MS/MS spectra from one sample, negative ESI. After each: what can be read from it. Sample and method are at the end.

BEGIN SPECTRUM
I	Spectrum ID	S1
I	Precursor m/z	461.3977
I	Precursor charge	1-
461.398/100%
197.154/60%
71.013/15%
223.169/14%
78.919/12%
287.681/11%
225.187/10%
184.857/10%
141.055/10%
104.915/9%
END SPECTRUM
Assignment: Ion formula C30H53O3-; adduct and structure open. Retention time: 3.6 min. CE 35.
Peaks: m/z 71.013 C3H3O2-; m/z 141.055 C7H9O3-; m/z 197.154 C12H21O2-; m/z 223.169 C14H23O2-; m/z 225.187 C14H25O2-; m/z 461.398 precursor

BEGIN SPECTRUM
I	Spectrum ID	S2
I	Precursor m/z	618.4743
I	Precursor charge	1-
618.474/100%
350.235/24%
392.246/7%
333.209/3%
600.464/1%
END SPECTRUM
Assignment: Ion formula C34H68NO6S-; adduct and structure open. Class: Fatty Acyls. Retention time: 3.9 min. CE 35.
Peaks: m/z 350.235 C17H36NO4S-; m/z 392.246 C19H38NO5S-; m/z 618.474 precursor

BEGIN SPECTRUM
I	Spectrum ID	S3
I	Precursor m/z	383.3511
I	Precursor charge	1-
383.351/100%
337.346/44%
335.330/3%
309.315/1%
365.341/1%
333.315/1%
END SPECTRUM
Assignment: Ion formula C24H47O3-; adduct and structure open. Class: Fatty Acyls. Retention time: 4.0 min. CE 35.
Peaks: m/z 335.330 C23H43O- (CH4O2 lost); m/z 337.346 C23H45O- (CH2O2 lost); m/z 383.351 precursor

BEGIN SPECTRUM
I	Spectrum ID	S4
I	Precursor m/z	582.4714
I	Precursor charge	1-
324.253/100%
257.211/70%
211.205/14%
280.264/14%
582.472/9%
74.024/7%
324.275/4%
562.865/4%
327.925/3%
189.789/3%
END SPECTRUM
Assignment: Ion formula C34H64NO6-; adduct and structure open. Class: Carboxylic acids and derivatives. Retention time: 4.2 min. CE 35.
Peaks: m/z 74.024 C2H4NO2-; m/z 211.205 C14H27O-; m/z 257.211 C15H29O3-; m/z 280.264 C18H34NO-; m/z 324.253 C19H34NO3-; m/z 582.472 precursor

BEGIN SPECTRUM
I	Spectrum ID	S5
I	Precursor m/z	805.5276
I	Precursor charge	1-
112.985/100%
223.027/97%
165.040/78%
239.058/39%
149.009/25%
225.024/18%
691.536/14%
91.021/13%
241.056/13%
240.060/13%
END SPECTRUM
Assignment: Ion formula C41H74N4NaO10-; adduct and structure open. Another ion of the same compound would help confirm this. Retention time: 4.2 min. CE 35.
Peaks: m/z 112.985 C2H2NaO4-

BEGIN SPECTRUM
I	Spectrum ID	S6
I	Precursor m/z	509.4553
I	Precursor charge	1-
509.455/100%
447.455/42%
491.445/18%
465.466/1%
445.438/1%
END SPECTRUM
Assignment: Ion C32H61O4-, likely [M-H]- of C32H62O4; structure open. Class: Fatty Acyls. Retention time: 4.3 min. CE 35.
Peaks: m/z 447.455 C31H59O- (CH2O3 lost); m/z 491.445 C32H59O3- (H2O lost); m/z 509.455 precursor
Structure candidates for C32H62O4 [M-H]-, most likely first: dotriacontanedioic acid, O=C(O)CCCCCCCCCCCCCCCCCCCCCCCCCCCCCCC(=O)O: 0.30; 15,16-dimethyltriacontanedioic acid, CC(CCCCCCCCCCCCCC(=O)O)C(C)CCCCCCCCCCCCCC(=O)O: 0.04; something else: 0.66

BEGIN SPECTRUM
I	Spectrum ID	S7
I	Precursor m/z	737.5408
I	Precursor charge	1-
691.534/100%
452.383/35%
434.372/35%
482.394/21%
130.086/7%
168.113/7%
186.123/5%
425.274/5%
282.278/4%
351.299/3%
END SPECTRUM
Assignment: Ion formula C40H73N4O8-; adduct and structure open. Retention time: 4.3 min. CE 35.
Peaks: m/z 130.086 C6H12NO2-; m/z 168.113 C8H14N3O-; m/z 186.123 C8H16N3O2-; m/z 425.274 C21H37N4O5-; m/z 434.372 C26H48N3O2-; m/z 452.383 C26H50N3O3-; m/z 482.394 C27H52N3O4-; m/z 691.534 C39H71N4O6- (CH2O2 lost)

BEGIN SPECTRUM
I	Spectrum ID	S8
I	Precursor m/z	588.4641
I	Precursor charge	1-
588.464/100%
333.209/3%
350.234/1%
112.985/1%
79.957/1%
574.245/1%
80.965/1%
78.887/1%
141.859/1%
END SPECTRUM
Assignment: Ion formula C33H66NO5S-; adduct and structure open. Retention time: 4.3 min. CE 35.
Peaks: m/z 80.965 HO3S-; m/z 333.209 C17H33O4S-; m/z 350.234 C17H36NO4S-; m/z 588.464 precursor

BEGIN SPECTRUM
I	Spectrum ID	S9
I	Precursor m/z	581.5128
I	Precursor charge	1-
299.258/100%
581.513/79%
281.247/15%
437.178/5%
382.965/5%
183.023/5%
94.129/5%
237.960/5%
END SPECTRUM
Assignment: Ion C36H69O5-, likely [M-H]- of C36H70O5; structure open. Retention time: 4.6 min. CE 35.
Peaks: m/z 281.247 C18H33O2-; m/z 299.258 C18H35O3-; m/z 581.513 precursor
Structure candidates for C36H70O5 [M-H]-, most likely first: 12-(7-hydroxyoctadecanoyloxy)octadecanoic acid, CCCCCCCCCCCC(O)CCCCCC(=O)OC(CCCCCC)CCCCCCCCCCC(=O)O: 0.24; 12-(12-hydroxyoctadecanoyloxy)octadecanoic acid, CCCCCCC(O)CCCCCCCCCCC(=O)OC(CCCCCC)CCCCCCCCCCC(=O)O: 0.23; 4-(12-hydroxyoctadecanoyloxy)octadecanoic acid, CCCCCCCCCCCCCCC(CCC(=O)O)OC(=O)CCCCCCCCCCC(O)CCCCCC: 0.11; 2-(12-hydroxyoctadecanoyloxy)octadecanoic acid, CCCCCCCCCCCCCCCCC(OC(=O)CCCCCCCCCCC(O)CCCCCC)C(=O)O: 0.10; 2-(18-hydroxyoctadecanoyloxy)octadecanoic acid, CCCCCCCCCCCCCCCCC(OC(=O)CCCCCCCCCCCCCCCCCO)C(=O)O: 0.04; something else: 0.28

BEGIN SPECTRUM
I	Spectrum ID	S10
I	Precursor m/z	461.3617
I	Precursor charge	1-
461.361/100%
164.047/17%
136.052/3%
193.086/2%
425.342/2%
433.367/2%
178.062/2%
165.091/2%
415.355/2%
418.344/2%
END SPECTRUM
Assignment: Ion formula C29H49O4-; adduct and structure open. Retention time: 4.9 min. CE 35.
Peaks: m/z 165.091 C10H13O2-; m/z 193.086 C11H13O3-; m/z 415.355 C28H47O2- (CH2O2 lost); m/z 425.342 C29H45O2- (2 H2O lost); m/z 433.367 C28H49O3- (CO lost); m/z 461.361 precursor

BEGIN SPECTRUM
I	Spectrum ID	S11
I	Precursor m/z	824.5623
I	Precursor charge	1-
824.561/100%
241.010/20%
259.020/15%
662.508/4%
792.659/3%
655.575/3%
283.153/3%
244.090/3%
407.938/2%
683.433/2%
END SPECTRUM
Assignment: [M-H]- of PI-Cer 36:0;O3, C42H84NO12P. Retention time: 5.0 min. CE 35.
Peaks: m/z 241.010 C6H10O8P-; m/z 283.153 C15H23O5-; m/z 655.575 C40H80O4P- (C2H3NO8 lost); m/z 662.508 C36H73NO7P- (C6H10O5 lost); m/z 824.561 precursor

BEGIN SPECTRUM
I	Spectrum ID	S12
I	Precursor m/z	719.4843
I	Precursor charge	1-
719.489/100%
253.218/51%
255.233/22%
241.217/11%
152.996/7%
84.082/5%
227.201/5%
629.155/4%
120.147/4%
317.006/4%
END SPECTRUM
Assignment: phosphatidylglycerol (or its isomer BMP); PG 16:0_16:1; C38H73O10P; [M-H]-. Retention time: 5.0 min. CE 35.
Peaks: m/z 152.996 C3H6O5P-; m/z 227.201 C14H27O2-; m/z 241.217 C15H29O2-; m/z 253.218 C16H29O2-; m/z 255.233 C16H31O2-; m/z 719.489 precursor

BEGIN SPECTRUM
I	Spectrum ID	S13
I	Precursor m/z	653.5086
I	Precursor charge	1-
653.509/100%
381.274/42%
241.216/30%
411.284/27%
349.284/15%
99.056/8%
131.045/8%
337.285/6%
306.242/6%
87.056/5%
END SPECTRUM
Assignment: Ion formula C37H69N2O7-; adduct and structure open. Class: Carboxylic acids and derivatives. Retention time: 5.0 min. CE 35.
Peaks: m/z 87.056 C3H7N2O-; m/z 99.056 C4H7N2O-; m/z 131.045 C4H7N2O3-; m/z 241.216 C15H29O2-; m/z 306.242 C19H32NO2-; m/z 337.285 C20H37N2O2-; m/z 349.284 C21H37N2O2-; m/z 381.274 C21H37N2O4-; m/z 411.284 C22H39N2O5-; m/z 653.509 precursor

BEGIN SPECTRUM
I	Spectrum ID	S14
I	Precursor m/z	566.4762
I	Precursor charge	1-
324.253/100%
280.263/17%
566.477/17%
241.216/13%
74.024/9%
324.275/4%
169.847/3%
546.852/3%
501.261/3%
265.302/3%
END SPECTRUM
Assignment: Ion C34H64NO5-, likely [M-H]- of C34H65NO5; structure open. Class: Carboxylic acids and derivatives. Retention time: 5.3 min. CE 35.
Peaks: m/z 74.024 C2H4NO2-; m/z 241.216 C15H29O2-; m/z 280.263 C18H34NO-; m/z 324.253 C19H34NO3-; m/z 566.477 precursor
Structure candidates for C34H65NO5 [M-H]-, most likely first: CC(C)CCCCCCCCCCCC(=O)OC(CCCCCCCCCCCC(C)C)CC(=O)NCC(=O)O: 0.46; NAGly 15:0/17:0, CCCCCCCCCCCCCCC(=O)OC(CCCCCCCC)CCCCCCCC(=O)NCC(=O)O: 0.08; something else: 0.46

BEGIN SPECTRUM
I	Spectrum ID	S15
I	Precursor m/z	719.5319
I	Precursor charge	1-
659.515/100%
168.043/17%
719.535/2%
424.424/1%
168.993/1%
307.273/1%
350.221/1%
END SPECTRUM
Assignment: Fragments are those of a sphingomyelin. Mass fits SM 32:1;O2, C37H75N2O6P, as [M+HCOO]-. Retention time: 5.3 min. CE 35.

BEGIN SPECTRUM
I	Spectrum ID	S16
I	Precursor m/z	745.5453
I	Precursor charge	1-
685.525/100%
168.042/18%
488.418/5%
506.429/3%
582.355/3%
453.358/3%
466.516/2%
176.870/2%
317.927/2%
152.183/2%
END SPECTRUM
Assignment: [M+HCOO]- of SM 34:2;O2, C39H77N2O6P. Retention time: 5.4 min. CE 35.
Peaks: m/z 168.042 C4H11NO4P-; m/z 685.525 C38H74N2O6P- (C2H4O2 lost)

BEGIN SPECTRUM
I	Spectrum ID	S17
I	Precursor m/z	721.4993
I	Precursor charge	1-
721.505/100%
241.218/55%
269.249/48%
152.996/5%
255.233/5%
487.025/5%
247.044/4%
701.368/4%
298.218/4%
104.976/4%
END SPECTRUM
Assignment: phosphatidylglycerol (or its isomer BMP); PG 15:0_17:0; C38H75O10P; [M-H]-. Retention time: 5.6 min. CE 35.
Peaks: m/z 152.996 C3H6O5P-; m/z 241.218 C15H29O2-; m/z 255.233 C16H31O2-; m/z 269.249 C17H33O2-; m/z 721.505 precursor

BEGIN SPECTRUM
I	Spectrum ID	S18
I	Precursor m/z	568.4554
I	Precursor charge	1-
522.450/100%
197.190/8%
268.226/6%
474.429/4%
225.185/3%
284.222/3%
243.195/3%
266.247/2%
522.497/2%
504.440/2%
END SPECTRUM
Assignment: Ion formula C33H62NO6-; adduct and structure open. Retention time: 5.7 min. CE 35.
Peaks: m/z 197.190 C13H25O-; m/z 268.226 C16H30NO2-; m/z 522.450 C32H60NO4- (CH2O2 lost)

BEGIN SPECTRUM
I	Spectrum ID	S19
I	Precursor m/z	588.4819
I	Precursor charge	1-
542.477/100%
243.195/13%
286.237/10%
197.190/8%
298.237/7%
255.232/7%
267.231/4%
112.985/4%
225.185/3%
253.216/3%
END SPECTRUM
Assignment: Ion formula C33H66NO7-; adduct and structure open. Class: Sphingolipids. Retention time: 5.7 min. CE 35.
Peaks: m/z 197.190 C13H25O-; m/z 243.195 C14H27O3-; m/z 255.232 C16H31O2-; m/z 267.231 C17H31O2-; m/z 286.237 C16H32NO3-; m/z 298.237 C17H32NO3-; m/z 542.477 C32H64NO5- (CH2O2 lost)

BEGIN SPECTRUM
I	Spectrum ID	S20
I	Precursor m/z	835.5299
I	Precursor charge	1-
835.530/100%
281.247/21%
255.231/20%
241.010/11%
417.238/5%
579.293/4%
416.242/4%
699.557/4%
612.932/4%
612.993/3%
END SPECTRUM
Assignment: Fragments are those of a phosphatidylinositol. Mass fits PI 16:0_18:1, C43H81O13P, as [M-H]-. Chain lengths come from the fragments; sn-positions and double-bond positions are open. Retention time: 5.9 min. CE 35.
Peaks: m/z 241.010 C6H10O8P-; m/z 255.231 C16H31O2-; m/z 281.247 C18H33O2-; m/z 579.293 C27H48O11P-; m/z 835.530 precursor

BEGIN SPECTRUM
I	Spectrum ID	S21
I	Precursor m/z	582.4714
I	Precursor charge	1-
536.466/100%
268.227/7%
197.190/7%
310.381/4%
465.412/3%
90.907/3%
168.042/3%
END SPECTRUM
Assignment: Ion formula C34H64NO6-; adduct and structure open. Retention time: 6.0 min. CE 35.
Peaks: m/z 197.190 C13H25O-; m/z 268.227 C16H30NO2-; m/z 536.466 C33H62NO4- (CH2O2 lost)

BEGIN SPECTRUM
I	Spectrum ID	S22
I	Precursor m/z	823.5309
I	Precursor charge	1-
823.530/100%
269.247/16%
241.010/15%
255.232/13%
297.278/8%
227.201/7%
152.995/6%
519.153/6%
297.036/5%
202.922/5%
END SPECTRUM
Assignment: Fragments are those of a phosphatidylinositol. Mass fits PI 33:0, C42H81O13P, as [M-H]-. Retention time: 6.1 min. CE 35.
Peaks: m/z 152.995 C3H6O5P-; m/z 202.922 CO10P-; m/z 227.201 C14H27O2-; m/z 241.010 C6H10O8P-; m/z 255.232 C16H31O2-; m/z 269.247 C17H33O2-; m/z 297.278 C19H37O2-; m/z 823.530 precursor

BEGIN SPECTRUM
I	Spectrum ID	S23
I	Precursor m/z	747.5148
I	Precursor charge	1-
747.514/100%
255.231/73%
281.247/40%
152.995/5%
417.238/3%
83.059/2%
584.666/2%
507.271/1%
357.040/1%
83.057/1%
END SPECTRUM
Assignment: [M-H]- of PG 16:0_18:1, C40H77O10P (rule-based lipid annotation). Retention time: 6.1 min. CE 35.
Peaks: m/z 152.995 C3H6O5P-; m/z 255.231 C16H31O2-; m/z 281.247 C18H33O2-; m/z 747.514 precursor

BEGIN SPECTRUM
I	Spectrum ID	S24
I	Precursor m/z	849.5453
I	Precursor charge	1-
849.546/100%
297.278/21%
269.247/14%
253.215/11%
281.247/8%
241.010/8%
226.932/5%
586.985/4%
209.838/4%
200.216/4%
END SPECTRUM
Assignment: Fragments are those of a phosphatidylinositol. Mass fits PI 35:1, C44H83O13P, as [M-H]-. Retention time: 6.2 min. CE 35.
Peaks: m/z 241.010 C6H10O8P-; m/z 253.215 C16H29O2-; m/z 269.247 C17H33O2-; m/z 281.247 C18H33O2-; m/z 297.278 C19H37O2-; m/z 849.546 precursor

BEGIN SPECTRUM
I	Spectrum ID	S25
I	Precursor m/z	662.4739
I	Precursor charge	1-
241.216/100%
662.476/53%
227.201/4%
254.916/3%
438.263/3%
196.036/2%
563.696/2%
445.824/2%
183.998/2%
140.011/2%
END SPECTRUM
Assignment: phosphatidylethanolamine; PE 15:0_15:0; C35H70NO8P; [M-H]-. The spectrum gives chain length, not branching or attachment site. Retention time: 6.3 min. CE 35.
Peaks: m/z 227.201 C14H27O2-; m/z 241.216 C15H29O2-; m/z 662.476 precursor

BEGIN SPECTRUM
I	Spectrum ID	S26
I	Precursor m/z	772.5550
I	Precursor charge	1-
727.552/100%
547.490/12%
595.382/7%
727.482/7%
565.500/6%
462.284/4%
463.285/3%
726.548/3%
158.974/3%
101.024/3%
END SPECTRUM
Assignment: Ion formula C42H78NO11-; adduct and structure open. Class: Sphingolipids. Retention time: 6.3 min. CE 35.
Peaks: m/z 565.500 C39H65O2-

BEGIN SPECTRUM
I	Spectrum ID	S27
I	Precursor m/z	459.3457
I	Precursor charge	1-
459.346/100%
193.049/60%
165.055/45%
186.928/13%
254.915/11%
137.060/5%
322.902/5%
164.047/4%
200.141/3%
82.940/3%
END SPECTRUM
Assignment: Ion C29H47O4-, likely [M-H]- of C29H48O4; structure open. Class: Prenol lipids. Retention time: 6.3 min. CE 35.
Peaks: m/z 137.060 C8H9O2-; m/z 165.055 C9H9O3-; m/z 193.049 C10H9O4-; m/z 459.346 precursor

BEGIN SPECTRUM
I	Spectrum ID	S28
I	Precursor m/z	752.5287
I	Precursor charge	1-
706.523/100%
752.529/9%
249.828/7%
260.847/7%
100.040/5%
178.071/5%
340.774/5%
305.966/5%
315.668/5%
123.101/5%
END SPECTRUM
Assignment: Ion formula C42H74NO10-; adduct and structure open. Class: Prenol lipids. Retention time: 6.3 min. CE 35.
Peaks: m/z 100.040 C4H6NO2-; m/z 178.071 C6H12NO5-; m/z 706.523 C41H72NO8- (CH2O2 lost); m/z 752.529 precursor

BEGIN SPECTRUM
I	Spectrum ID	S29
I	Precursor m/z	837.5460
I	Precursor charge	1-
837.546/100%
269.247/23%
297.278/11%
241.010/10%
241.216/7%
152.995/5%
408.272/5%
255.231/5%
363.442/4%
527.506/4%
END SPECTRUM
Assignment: Fragments are those of a phosphatidylinositol. Mass fits PI 17:0_17:0, C43H83O13P, as [M-H]-. Retention time: 6.4 min. CE 35.
Peaks: m/z 152.995 C3H6O5P-; m/z 241.010 C6H10O8P-; m/z 241.216 C15H29O2-; m/z 255.231 C16H31O2-; m/z 269.247 C17H33O2-; m/z 297.278 C19H37O2-; m/z 527.506 C33H67O4-; m/z 837.546 precursor

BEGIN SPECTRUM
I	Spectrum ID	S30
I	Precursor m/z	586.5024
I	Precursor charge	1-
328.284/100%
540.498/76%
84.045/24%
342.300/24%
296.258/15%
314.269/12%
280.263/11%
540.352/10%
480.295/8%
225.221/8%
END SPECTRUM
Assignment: Ion formula C34H68NO6-; adduct and structure open. Class: Sphingolipids. Retention time: 6.4 min. CE 35.
Peaks: m/z 84.045 C4H6NO-; m/z 225.221 C15H29O-; m/z 280.263 C18H34NO-; m/z 296.258 C18H34NO2-; m/z 314.269 C18H36NO3-; m/z 328.284 C19H38NO3-; m/z 342.300 C20H40NO3-; m/z 540.498 C33H66NO4- (CH2O2 lost)

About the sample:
Species: Homo sapiens
Mass spectrometer: Obitrap ID-X Tribrid
Sample: clinical group: deceased body donor; time: 219 days post-mortem; material: tibial bone; method: HILIC, negative ESI, metabolomics; decomposition stage: Skeletonised
Project: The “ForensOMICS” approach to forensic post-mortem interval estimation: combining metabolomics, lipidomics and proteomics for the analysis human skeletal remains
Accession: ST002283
